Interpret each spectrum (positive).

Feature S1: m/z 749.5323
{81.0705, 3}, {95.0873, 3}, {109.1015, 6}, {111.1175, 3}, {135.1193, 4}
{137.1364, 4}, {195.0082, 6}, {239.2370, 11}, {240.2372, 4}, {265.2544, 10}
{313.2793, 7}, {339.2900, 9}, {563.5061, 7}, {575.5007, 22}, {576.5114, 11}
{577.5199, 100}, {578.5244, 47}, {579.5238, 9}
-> Ion C40H78O10P+, likely [M+H]+ of C40H77O10P; structure open. Eluted at 7.4 min.
Peak assignments: 577.5199 C37H69O4+; 576.5114 C37H68O4+•; 563.5061 C36H67O4+; 339.2900 C21H39O3+; 265.2544 C18H33O+; 239.2370 C16H31O+; 109.1015 C8H13+

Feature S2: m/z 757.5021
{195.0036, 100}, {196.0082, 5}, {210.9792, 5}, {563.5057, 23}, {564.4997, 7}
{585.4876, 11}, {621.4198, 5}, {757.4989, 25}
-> Ion C39H75NaO10P+, likely [M+Na]+ of C39H75O10P; structure open. Likely class: Glycerophospholipids. Eluted at 7.5 min.
Peak assignments: 757.4989 precursor; 585.4876 C36H66NaO4+; 195.0036 C3H9NaO6P+

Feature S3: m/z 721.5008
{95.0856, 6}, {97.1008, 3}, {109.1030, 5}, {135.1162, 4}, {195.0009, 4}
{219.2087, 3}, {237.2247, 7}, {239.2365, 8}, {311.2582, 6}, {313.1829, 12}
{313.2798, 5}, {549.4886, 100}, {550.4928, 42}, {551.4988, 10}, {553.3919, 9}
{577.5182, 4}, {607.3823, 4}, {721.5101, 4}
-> Ion C38H74O10P+, likely [M+H]+ of C38H73O10P; structure open. Likely class: Glycerophospholipids. Eluted at 7.5 min.
Peak assignments: 721.5101 precursor; 549.4886 C35H65O4+; 313.1829 C20H25O3+; 311.2582 C19H35O3+; 95.0856 C7H11+

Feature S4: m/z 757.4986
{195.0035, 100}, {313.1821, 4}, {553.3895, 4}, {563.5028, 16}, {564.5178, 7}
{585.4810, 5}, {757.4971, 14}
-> Ion C39H75NaO10P+, likely [M+Na]+ of C39H75O10P; structure open. Likely class: Glycerophospholipids. Eluted at 7.5 min.
Peak assignments: 757.4971 precursor; 563.5028 C34H68NaO4+; 553.3895 C28H58O8P+; 313.1821 C20H25O3+; 195.0035 C3H9NaO6P+

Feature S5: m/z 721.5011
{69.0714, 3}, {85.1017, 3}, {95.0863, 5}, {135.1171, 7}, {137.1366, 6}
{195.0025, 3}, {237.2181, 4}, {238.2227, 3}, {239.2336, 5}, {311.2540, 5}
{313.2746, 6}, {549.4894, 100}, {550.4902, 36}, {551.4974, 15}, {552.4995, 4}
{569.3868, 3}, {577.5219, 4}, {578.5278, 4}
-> Ion C38H74O10P+, likely [M+H]+ of C38H73O10P; structure open. Eluted at 7.6 min.
Peak assignments: 577.5219 C37H69O4+; 549.4894 C35H65O4+; 313.2746 C19H37O3+; 135.1171 C10H15+; 95.0863 C7H11+

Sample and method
Sample origin: Escherichia coli
Instrument: impact HD
Extract: methanol-water (4:1)
Genotype: carries pCap05 vector with Akkermansia BGC
Strain: BL21
Title: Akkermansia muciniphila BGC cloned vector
Keywords: Gut microbiome, Akkermansia muciniphila
MassIVE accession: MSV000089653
